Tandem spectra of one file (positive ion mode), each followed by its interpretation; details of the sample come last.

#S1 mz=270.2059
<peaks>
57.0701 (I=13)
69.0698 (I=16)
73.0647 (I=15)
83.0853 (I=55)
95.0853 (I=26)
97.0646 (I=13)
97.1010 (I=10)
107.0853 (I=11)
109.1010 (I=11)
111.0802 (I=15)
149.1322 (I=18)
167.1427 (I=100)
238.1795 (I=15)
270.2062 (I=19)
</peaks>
Ion formula C15H28NO3+; adduct and structure open. Observed at 5.9 min.
Annotated peaks: 57.0701 = C4H9+; 69.0698 = C5H9+; 73.0647 = C4H9O+; 83.0853 = C6H11+; 95.0853 = C7H11+; 97.0646 = C6H9O+; 97.1010 = C7H13+; 107.0853 = C8H11+; 109.1010 = C8H13+; 111.0802 = C7H11O+; 149.1322 = C11H17+; 167.1427 = C11H19O+; 238.1795 = C14H24NO2+ loss of CH4O; 270.2062 = C15H28NO3+ precursor

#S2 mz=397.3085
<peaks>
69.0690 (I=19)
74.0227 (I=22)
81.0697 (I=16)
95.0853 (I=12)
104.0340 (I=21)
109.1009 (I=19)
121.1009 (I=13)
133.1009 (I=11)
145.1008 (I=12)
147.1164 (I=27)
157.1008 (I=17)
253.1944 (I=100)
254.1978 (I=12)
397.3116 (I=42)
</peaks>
Ion formula C27H41O2+; adduct and structure open. Observed at 6.0 min.
Annotated peaks: 69.0690 = C5H9+; 81.0697 = C6H9+; 95.0853 = C7H11+; 109.1009 = C8H13+; 121.1009 = C9H13+; 133.1009 = C10H13+; 145.1008 = C11H13+; 147.1164 = C11H15+; 157.1008 = C12H13+; 253.1944 = C19H25+; 397.3116 = C27H41O2+ precursor

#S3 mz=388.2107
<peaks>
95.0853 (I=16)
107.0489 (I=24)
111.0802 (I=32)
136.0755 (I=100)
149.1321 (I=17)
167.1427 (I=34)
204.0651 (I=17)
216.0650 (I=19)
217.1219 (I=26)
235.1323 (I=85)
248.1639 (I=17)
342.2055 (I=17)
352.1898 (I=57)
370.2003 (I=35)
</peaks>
Ion formula C22H30NO5+; adduct and structure open. Observed at 6.0 min.
Annotated peaks: 95.0853 = C7H11+; 107.0489 = C7H7O+; 111.0802 = C7H11O+; 136.0755 = C8H10NO+; 149.1321 = C11H17+; 167.1427 = C11H19O+; 204.0651 = C11H10NO3+; 216.0650 = C12H10NO3+; 217.1219 = C14H17O2+; 235.1323 = C14H19O3+; 248.1639 = C15H22NO2+; 342.2055 = C21H28NO3+ loss of CH2O2; 352.1898 = C22H26NO3+ loss of 2 H2O; 370.2003 = C22H28NO4+ loss of H2O

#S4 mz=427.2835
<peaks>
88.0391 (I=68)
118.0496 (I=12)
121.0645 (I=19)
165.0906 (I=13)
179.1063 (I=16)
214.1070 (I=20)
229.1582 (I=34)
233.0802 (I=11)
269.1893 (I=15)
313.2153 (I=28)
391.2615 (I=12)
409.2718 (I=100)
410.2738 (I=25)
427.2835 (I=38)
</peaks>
Ion formula C27H39O4+; adduct and structure open. Observed at 6.0 min.
Annotated peaks: 121.0645 = C8H9O+; 165.0906 = C10H13O2+; 179.1063 = C11H15O2+; 229.1582 = C16H21O+; 233.0802 = C13H13O4+; 269.1893 = C19H25O+; 313.2153 = C21H29O2+; 391.2615 = C27H35O2+ loss of 2 H2O; 409.2718 = C27H37O3+ loss of H2O; 427.2835 = C27H39O4+ precursor

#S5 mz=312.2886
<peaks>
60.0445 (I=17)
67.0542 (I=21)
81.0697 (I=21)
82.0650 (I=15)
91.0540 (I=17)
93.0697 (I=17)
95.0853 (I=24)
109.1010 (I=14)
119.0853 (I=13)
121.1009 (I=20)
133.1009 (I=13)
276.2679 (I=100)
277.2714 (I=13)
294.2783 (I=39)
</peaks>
Ion C19H38NO2+, likely [M+H]+ of C19H37NO2; structure open. Observed at 6.1 min.
Annotated peaks: 60.0445 = C2H6NO+; 67.0542 = C5H7+; 81.0697 = C6H9+; 82.0650 = C5H8N+; 91.0540 = C7H7+; 93.0697 = C7H9+; 95.0853 = C7H11+; 109.1010 = C8H13+; 119.0853 = C9H11+; 121.1009 = C9H13+; 133.1009 = C10H13+; 276.2679 = C19H34N+ loss of 2 H2O; 294.2783 = C19H36NO+ loss of H2O

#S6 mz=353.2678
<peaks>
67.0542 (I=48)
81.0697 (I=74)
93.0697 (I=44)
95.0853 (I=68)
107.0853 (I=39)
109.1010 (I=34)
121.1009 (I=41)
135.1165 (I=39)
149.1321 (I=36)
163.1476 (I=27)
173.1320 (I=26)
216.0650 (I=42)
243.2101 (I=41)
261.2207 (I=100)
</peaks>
[M+H]+ of MG 18:3, C21H36O4. Observed at 6.1 min.
Annotated peaks: 67.0542 = C5H7+; 81.0697 = C6H9+; 93.0697 = C7H9+; 95.0853 = C7H11+; 107.0853 = C8H11+; 109.1010 = C8H13+; 121.1009 = C9H13+; 135.1165 = C10H15+; 149.1321 = C11H17+; 163.1476 = C12H19+; 173.1320 = C13H17+; 243.2101 = C18H27+; 261.2207 = C18H29O+ loss of C3H8O3

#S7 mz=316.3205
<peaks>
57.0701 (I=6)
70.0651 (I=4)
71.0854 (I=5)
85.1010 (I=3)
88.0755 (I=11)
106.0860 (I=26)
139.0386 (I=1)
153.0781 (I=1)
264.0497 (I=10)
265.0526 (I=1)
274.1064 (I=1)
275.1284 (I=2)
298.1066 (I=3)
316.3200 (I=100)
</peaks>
Ion formula C19H42NO2+; adduct and structure open. Observed at 6.1 min.
Annotated peaks: 57.0701 = C4H9+; 71.0854 = C5H11+; 85.1010 = C6H13+; 316.3200 = C19H42NO2+ precursor

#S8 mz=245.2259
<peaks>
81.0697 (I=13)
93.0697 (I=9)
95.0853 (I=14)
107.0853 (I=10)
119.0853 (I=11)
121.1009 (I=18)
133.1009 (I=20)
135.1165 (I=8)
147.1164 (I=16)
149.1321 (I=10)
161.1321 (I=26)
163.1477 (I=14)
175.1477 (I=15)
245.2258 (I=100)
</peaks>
Ion formula C18H29+; adduct and structure open. Observed at 6.2 min.
Annotated peaks: 81.0697 = C6H9+; 93.0697 = C7H9+; 95.0853 = C7H11+; 107.0853 = C8H11+; 119.0853 = C9H11+; 121.1009 = C9H13+; 133.1009 = C10H13+; 135.1165 = C10H15+; 147.1164 = C11H15+ loss of C7H14; 149.1321 = C11H17+ loss of C7H12; 161.1321 = C12H17+ loss of C6H12; 163.1477 = C12H19+ loss of C6H10; 175.1477 = C13H19+ loss of C5H10; 245.2258 = C18H29+ precursor

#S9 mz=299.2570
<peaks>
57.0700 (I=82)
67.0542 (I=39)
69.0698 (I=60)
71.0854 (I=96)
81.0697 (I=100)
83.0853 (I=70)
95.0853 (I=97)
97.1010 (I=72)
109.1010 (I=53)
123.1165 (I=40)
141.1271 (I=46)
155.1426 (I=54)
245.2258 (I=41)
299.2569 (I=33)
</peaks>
Ion C18H35O3+, likely [M+H]+ of C18H34O3; structure open. Likely class: Fatty Acyls. Observed at 6.2 min.
Annotated peaks: 57.0700 = C4H9+; 67.0542 = C5H7+; 69.0698 = C5H9+; 71.0854 = C5H11+; 81.0697 = C6H9+; 83.0853 = C6H11+; 95.0853 = C7H11+; 97.1010 = C7H13+; 109.1010 = C8H13+; 123.1165 = C9H15+; 141.1271 = C9H17O+; 155.1426 = C10H19O+; 245.2258 = C18H29+ loss of 3 H2O; 299.2569 = C18H35O3+ precursor
Possible structures for C18H34O3 [M+H]+ (probability): 0.46 9-Oxooctadecanoic acid, CCCCCCCCCC(=O)CCCCCCCC(=O)O; 0.05 10-Oxooctadecanoic acid, CCCCCCCCC(=O)CCCCCCCCC(=O)O; 0.04 FA 18:1+1O, CCCCCCCCC1OC1CCCCCCCC(=O)O; 0.45 not listed

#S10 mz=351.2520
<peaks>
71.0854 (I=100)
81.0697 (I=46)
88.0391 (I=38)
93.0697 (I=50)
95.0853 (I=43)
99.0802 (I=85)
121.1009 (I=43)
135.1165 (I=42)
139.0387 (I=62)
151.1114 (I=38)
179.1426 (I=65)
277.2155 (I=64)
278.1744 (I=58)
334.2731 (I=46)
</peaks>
Ion formula C21H35O4+; adduct and structure open. Observed at 6.2 min.
Annotated peaks: 71.0854 = C5H11+; 81.0697 = C6H9+; 93.0697 = C7H9+; 95.0853 = C7H11+; 99.0802 = C6H11O+; 121.1009 = C9H13+; 135.1165 = C10H15+; 139.0387 = C7H7O3+; 151.1114 = C10H15O+; 179.1426 = C12H19O+; 277.2155 = C18H29O2+ loss of C3H6O2

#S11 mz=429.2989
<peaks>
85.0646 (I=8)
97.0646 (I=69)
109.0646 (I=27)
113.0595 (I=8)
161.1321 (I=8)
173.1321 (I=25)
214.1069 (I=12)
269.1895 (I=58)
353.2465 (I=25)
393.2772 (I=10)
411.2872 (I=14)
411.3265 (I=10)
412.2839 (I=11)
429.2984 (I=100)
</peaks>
Ion formula C27H41O4+; adduct and structure open. Likely class: Steroids and steroid derivatives. Observed at 6.3 min.
Annotated peaks: 85.0646 = C5H9O+; 97.0646 = C6H9O+; 109.0646 = C7H9O+; 113.0595 = C6H9O2+; 161.1321 = C12H17+; 173.1321 = C13H17+; 269.1895 = C19H25O+; 353.2465 = C24H33O2+ loss of C3H8O2; 393.2772 = C27H37O2+ loss of 2 H2O; 411.2872 = C27H39O3+ loss of H2O; 429.2984 = C27H41O4+ precursor

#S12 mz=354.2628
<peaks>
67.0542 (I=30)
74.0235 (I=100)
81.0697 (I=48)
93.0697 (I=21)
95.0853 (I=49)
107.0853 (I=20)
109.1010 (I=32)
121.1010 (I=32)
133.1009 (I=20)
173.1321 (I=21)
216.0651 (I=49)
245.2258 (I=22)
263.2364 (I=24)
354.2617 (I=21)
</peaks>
Ion formula C20H36NO4+; adduct and structure open. Observed at 6.3 min.
Annotated peaks: 67.0542 = C5H7+; 74.0235 = C2H4NO2+; 81.0697 = C6H9+; 93.0697 = C7H9+; 95.0853 = C7H11+; 107.0853 = C8H11+; 109.1010 = C8H13+; 121.1010 = C9H13+; 133.1009 = C10H13+; 173.1321 = C13H17+; 245.2258 = C18H29+; 263.2364 = C18H31O+ loss of C2H5NO3; 354.2617 = C20H36NO4+ precursor

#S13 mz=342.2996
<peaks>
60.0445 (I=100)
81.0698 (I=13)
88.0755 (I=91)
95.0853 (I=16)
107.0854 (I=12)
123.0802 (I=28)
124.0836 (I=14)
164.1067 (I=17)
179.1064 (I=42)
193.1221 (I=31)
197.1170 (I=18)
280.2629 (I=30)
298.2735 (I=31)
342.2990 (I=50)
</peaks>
Ion formula probably C20H40NO3+. Observed at 6.3 min.
Annotated peaks: 60.0445 = C2H6NO+; 81.0698 = C6H9+; 88.0755 = C4H10NO+; 95.0853 = C7H11+; 107.0854 = C8H11+; 123.0802 = C8H11O+; 164.1067 = C10H14NO+; 179.1064 = C11H15O2+; 280.2629 = C18H34NO+ loss of C2H6O2; 298.2735 = C18H36NO2+ loss of C2H4O; 342.2990 = C20H40NO3+ precursor

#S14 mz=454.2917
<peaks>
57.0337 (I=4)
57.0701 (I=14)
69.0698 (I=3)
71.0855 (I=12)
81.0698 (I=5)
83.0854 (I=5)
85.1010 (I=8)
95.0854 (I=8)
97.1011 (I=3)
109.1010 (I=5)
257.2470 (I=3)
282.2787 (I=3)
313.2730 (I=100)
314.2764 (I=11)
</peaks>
[M+H]+ of LPE 16:0, C21H44NO7P (rule-based lipid annotation). Observed at 6.3 min.
Annotated peaks: 57.0337 = C3H5O+; 57.0701 = C4H9+; 71.0855 = C5H11+; 81.0698 = C6H9+; 83.0854 = C6H11+; 85.1010 = C6H13+; 95.0854 = C7H11+; 109.1010 = C8H13+; 313.2730 = C19H37O3+

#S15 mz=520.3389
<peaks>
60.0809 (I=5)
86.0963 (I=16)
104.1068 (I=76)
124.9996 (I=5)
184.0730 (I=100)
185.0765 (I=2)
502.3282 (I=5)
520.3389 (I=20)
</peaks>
Fragments are those of a lysophosphatidylcholine. Mass fits LPC 18:2, C26H50NO7P, as [M+H]+. Observed at 6.3 min.
Annotated peaks: 60.0809 = C3H10N+; 86.0963 = C5H12N+; 104.1068 = C5H14NO+; 124.9996 = C2H6O4P+; 184.0730 = C5H15NO4P+; 502.3282 = C26H49NO6P+ loss of H2O; 520.3389 = C26H51NO7P+ precursor

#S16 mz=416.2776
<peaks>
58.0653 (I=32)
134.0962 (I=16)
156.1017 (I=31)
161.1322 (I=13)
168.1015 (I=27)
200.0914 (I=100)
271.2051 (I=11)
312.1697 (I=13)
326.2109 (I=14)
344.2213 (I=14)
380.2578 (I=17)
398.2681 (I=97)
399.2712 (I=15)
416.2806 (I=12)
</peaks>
Level 3: related to the [M+H]+ ion of a known compound, CCC(C)c1c(O)c(C(=O)C2C3C(C)CC(C)CC3C=CC2C2(C)OC2C)c(O)n1C, with -CH2 (-14.0157 Da). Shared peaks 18, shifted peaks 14. Likely C25H37NO4, observed as [M+H]+. Most simply one CH2 fewer (demethylated form or lower homolog), position undetermined. Treat the relationship as a lead only. Observed at 6.3 min.
Annotated peaks: 156.1017 = C8H14NO2+; 161.1322 = C12H17+; 168.1015 = C9H14NO2+; 200.0914 = C9H14NO4+; 326.2109 = C21H28NO2+ loss of C4H10O2; 344.2213 = C21H30NO3+ loss of C4H8O; 380.2578 = C25H34NO2+ loss of 2 H2O; 398.2681 = C25H36NO3+ loss of H2O; 416.2806 = C25H38NO4+ precursor

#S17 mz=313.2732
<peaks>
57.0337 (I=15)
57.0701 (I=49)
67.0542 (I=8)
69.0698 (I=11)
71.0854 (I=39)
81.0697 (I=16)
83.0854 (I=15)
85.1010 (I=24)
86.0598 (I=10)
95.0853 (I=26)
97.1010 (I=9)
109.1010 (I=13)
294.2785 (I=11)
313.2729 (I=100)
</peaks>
Ion formula C19H37O3+; adduct and structure open. Likely class: Glycerolipids. May be an in-source fragment. Observed at 6.4 min.
Annotated peaks: 57.0337 = C3H5O+; 57.0701 = C4H9+; 67.0542 = C5H7+; 69.0698 = C5H9+; 71.0854 = C5H11+; 81.0697 = C6H9+; 83.0854 = C6H11+; 85.1010 = C6H13+; 95.0853 = C7H11+; 97.1010 = C7H13+; 109.1010 = C8H13+; 313.2729 = C19H37O3+ precursor

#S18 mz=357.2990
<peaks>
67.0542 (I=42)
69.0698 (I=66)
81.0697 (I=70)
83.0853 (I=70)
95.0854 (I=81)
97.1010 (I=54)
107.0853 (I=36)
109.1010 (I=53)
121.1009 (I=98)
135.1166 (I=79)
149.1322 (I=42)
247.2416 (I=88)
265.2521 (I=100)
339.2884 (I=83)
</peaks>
MG 18:1, C21H40O4, [M+H]+ (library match). Class: monoacylglycerol. Observed at 6.4 min.
Annotated peaks: 67.0542 = C5H7+; 69.0698 = C5H9+; 81.0697 = C6H9+; 83.0853 = C6H11+; 95.0854 = C7H11+; 97.1010 = C7H13+; 107.0853 = C8H11+; 109.1010 = C8H13+; 121.1009 = C9H13+; 135.1166 = C10H15+; 149.1322 = C11H17+; 247.2416 = C18H31+; 265.2521 = C18H33O+ loss of C3H8O3; 339.2884 = C21H39O3+ loss of H2O

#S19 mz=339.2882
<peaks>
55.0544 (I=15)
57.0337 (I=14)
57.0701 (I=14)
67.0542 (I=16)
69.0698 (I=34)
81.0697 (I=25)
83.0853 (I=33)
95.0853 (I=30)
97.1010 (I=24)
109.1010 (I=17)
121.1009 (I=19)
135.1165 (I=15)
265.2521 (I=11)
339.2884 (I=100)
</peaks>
Ion formula C21H39O3+; adduct and structure open. Likely class: Glycerolipids. Observed at 6.4 min.
Annotated peaks: 55.0544 = C4H7+; 57.0337 = C3H5O+; 57.0701 = C4H9+; 67.0542 = C5H7+; 69.0698 = C5H9+; 81.0697 = C6H9+; 83.0853 = C6H11+; 95.0853 = C7H11+; 97.1010 = C7H13+; 109.1010 = C8H13+; 121.1009 = C9H13+; 135.1165 = C10H15+; 265.2521 = C18H33O+ loss of C3H6O2; 339.2884 = C21H39O3+ precursor

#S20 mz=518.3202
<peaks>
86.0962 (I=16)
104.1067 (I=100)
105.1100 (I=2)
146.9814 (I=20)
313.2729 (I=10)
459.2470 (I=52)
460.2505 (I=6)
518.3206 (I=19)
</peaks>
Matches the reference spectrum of LPC 16:0: C24H50NO7P, ion [M+Na]+. The spectrum gives chain length, not branching or attachment site. Compound class: lysophosphatidylcholine. Observed at 6.4 min.
Annotated peaks: 86.0962 = C5H12N+; 104.1067 = C5H14NO+; 146.9814 = C2H5NaO4P+; 313.2729 = C19H37O3+; 459.2470 = C21H41NaO7P+ loss of C3H9N; 518.3206 = C24H50NNaO7P+ precursor

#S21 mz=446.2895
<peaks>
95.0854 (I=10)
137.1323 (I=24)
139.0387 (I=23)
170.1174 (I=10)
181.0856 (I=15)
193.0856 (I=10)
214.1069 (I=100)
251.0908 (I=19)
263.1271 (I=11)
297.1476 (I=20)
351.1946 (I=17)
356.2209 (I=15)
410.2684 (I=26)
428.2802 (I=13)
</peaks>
Ion formula C26H40NO5+; adduct and structure open. Observed at 6.5 min.
Annotated peaks: 95.0854 = C7H11+; 137.1323 = C10H17+; 139.0387 = C7H7O3+; 170.1174 = C9H16NO2+; 181.0856 = C10H13O3+; 193.0856 = C11H13O3+; 214.1069 = C10H16NO4+; 251.0908 = C13H15O5+; 263.1271 = C15H19O4+; 351.1946 = C23H27O3+ loss of C3H13NO2; 356.2209 = C22H30NO3+ loss of C4H10O2; 410.2684 = C26H36NO3+ loss of 2 H2O; 428.2802 = C26H38NO4+ loss of H2O

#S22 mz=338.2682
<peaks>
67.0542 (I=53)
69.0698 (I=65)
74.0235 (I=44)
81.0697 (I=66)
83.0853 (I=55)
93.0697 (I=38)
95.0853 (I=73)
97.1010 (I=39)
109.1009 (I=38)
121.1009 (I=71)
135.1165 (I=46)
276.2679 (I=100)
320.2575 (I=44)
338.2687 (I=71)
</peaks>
Ion C20H36NO3+, likely [M+H]+ of C20H35NO3; structure open. Observed at 6.5 min.
Annotated peaks: 67.0542 = C5H7+; 69.0698 = C5H9+; 74.0235 = C2H4NO2+; 81.0697 = C6H9+; 83.0853 = C6H11+; 93.0697 = C7H9+; 95.0853 = C7H11+; 97.1010 = C7H13+; 109.1009 = C8H13+; 121.1009 = C9H13+; 135.1165 = C10H15+; 276.2679 = C19H34N+ loss of CH2O3; 320.2575 = C20H34NO2+ loss of H2O; 338.2687 = C20H36NO3+ precursor

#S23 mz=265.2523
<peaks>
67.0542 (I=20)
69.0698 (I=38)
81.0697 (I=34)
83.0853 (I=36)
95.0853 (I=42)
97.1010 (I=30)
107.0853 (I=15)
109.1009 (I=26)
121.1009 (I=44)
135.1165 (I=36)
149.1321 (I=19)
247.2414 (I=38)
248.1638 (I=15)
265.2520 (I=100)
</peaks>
Ion formula C18H33O+; adduct and structure open. Likely class: Fatty Acyls. Observed at 6.5 min.
Annotated peaks: 67.0542 = C5H7+; 69.0698 = C5H9+; 81.0697 = C6H9+; 83.0853 = C6H11+; 95.0853 = C7H11+; 97.1010 = C7H13+; 107.0853 = C8H11+; 109.1009 = C8H13+; 121.1009 = C9H13+; 135.1165 = C10H15+; 149.1321 = C11H17+; 247.2414 = C18H31+ loss of H2O; 265.2520 = C18H33O+ precursor

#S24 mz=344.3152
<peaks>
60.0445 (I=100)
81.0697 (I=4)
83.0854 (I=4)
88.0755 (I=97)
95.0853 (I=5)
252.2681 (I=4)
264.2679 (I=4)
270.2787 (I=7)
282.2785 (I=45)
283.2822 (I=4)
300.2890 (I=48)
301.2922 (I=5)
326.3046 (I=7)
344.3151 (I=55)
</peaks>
Ion C20H42NO3+, likely [M+H]+ of C20H41NO3; structure open. Observed at 6.6 min.
Annotated peaks: 60.0445 = C2H6NO+; 88.0755 = C4H10NO+; 95.0853 = C7H11+; 252.2681 = C17H34N+ loss of C3H8O3; 264.2679 = C18H34N+ loss of C2H8O3; 270.2787 = C17H36NO+ loss of C3H6O2; 282.2785 = C18H36NO+ loss of C2H6O2; 300.2890 = C18H38NO2+ loss of C2H4O; 326.3046 = C20H40NO2+ loss of H2O; 344.3151 = C20H42NO3+ precursor
Possible structures for C20H41NO3 [M+H]+ (probability): 0.39 4-(hydroxymethyl)-2-methyl-6-tetradecyl-1,3-oxazinan-5-ol, CCCCCCCCCCCCCCC1OC(C)NC(CO)C1O; 0.61 not listed

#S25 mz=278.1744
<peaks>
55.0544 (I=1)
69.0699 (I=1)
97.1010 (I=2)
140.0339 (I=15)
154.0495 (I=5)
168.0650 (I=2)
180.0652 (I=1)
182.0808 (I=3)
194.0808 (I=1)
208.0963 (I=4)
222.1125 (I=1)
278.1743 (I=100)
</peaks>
Putatively 2-hydroxy-6,6a,8,10-tetramethyl-6,7,8,9,10,10a-hexahydroisochromeno[4,3-c]pyridin-1-one (C16H23NO3, [M+H]+): CC1CC(C)C2c3c(ccn(O)c3=O)OC(C)C2(C)C1. Belongs to Organoheterocyclic compounds / Benzopyrans. Observed at 6.6 min.
Annotated peaks: 140.0339 = C6H6NO3+; 154.0495 = C7H8NO3+; 168.0650 = C8H10NO3+; 180.0652 = C9H10NO3+ loss of C7H14; 182.0808 = C9H12NO3+ loss of C7H12; 194.0808 = C10H12NO3+ loss of C6H12; 208.0963 = C11H14NO3+ loss of C5H10; 222.1125 = C12H16NO3+ loss of C4H8; 278.1743 = C16H24NO3+ precursor

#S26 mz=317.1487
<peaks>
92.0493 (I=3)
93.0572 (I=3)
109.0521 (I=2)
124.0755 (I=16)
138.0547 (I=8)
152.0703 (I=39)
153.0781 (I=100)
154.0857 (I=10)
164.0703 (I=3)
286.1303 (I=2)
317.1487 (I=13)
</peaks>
Ion C17H21N2O4+, likely [M+H]+ of C17H20N2O4; structure open. Likely class: Benzene and substituted derivatives. Observed at 6.6 min.
Annotated peaks: 124.0755 = C7H10NO+; 138.0547 = C7H8NO2+; 152.0703 = C8H10NO2+; 153.0781 = C8H11NO2+•; 154.0857 = C8H12NO2+; 317.1487 = C17H21N2O4+ precursor

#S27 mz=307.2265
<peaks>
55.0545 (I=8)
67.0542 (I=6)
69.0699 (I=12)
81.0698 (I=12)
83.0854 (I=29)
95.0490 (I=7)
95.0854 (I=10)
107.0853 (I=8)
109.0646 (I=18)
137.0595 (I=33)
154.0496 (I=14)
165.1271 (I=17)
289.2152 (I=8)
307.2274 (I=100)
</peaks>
Ion formula C19H31O3+; adduct and structure open. Observed at 6.6 min.
Annotated peaks: 55.0545 = C4H7+; 67.0542 = C5H7+; 69.0699 = C5H9+; 81.0698 = C6H9+; 83.0854 = C6H11+; 95.0490 = C6H7O+; 95.0854 = C7H11+; 107.0853 = C8H11+; 109.0646 = C7H9O+; 137.0595 = C8H9O2+; 165.1271 = C11H17O+; 289.2152 = C19H29O2+ loss of H2O; 307.2274 = C19H31O3+ precursor

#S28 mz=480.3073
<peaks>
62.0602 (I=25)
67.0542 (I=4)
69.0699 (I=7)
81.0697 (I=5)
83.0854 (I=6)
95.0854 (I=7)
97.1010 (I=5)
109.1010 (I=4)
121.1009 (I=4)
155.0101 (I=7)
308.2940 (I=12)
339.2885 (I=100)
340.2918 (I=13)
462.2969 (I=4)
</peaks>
lysophosphatidylethanolamine; LPE 18:1; C23H46NO7P; [M+H]+. Observed at 6.6 min.
Annotated peaks: 62.0602 = C2H8NO+; 69.0699 = C5H9+; 81.0697 = C6H9+; 83.0854 = C6H11+; 95.0854 = C7H11+; 97.1010 = C7H13+; 121.1009 = C9H13+; 155.0101 = C3H8O5P+; 308.2940 = C20H38NO+; 339.2885 = C21H39O3+; 462.2969 = C23H45NO6P+ loss of H2O

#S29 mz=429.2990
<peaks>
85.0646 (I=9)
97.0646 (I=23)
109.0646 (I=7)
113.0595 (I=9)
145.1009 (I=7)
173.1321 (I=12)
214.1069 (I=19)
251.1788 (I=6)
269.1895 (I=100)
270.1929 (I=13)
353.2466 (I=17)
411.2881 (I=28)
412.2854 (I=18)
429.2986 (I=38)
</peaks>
Ion formula C27H41O4+; adduct and structure open. Likely class: Steroids and steroid derivatives. Observed at 6.6 min.
Annotated peaks: 85.0646 = C5H9O+; 97.0646 = C6H9O+; 109.0646 = C7H9O+; 113.0595 = C6H9O2+; 145.1009 = C11H13+; 173.1321 = C13H17+; 251.1788 = C19H23+; 269.1895 = C19H25O+; 353.2466 = C24H33O2+ loss of C3H8O2; 411.2881 = C27H39O3+ loss of H2O; 429.2986 = C27H41O4+ precursor

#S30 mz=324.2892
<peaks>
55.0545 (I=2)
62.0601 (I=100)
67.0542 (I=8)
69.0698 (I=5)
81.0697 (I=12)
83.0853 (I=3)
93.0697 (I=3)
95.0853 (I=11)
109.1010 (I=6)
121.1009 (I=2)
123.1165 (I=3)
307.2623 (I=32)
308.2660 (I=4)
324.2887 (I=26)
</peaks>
[M+H]+ of NAE 18:2, C20H37NO2. Observed at 6.6 min.
Annotated peaks: 62.0601 = C2H8NO+; 67.0542 = C5H7+; 69.0698 = C5H9+; 81.0697 = C6H9+; 95.0853 = C7H11+; 109.1010 = C8H13+; 307.2623 = C20H35O2+ loss of NH3; 324.2887 = C20H38NO2+ precursor

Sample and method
Species named by the depositors: Alternaria
Instrument: Q Exactive
Study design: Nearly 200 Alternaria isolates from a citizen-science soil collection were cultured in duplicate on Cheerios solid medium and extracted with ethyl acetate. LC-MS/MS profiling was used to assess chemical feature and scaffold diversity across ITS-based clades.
Extract: ethyl acetate
Method: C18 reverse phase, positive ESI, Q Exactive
Material: fungal culture extract
Time: 3 weeks
Title: Chemical and Genetic Fungal Diversity
Tags: LCMS, ALTERNARIA
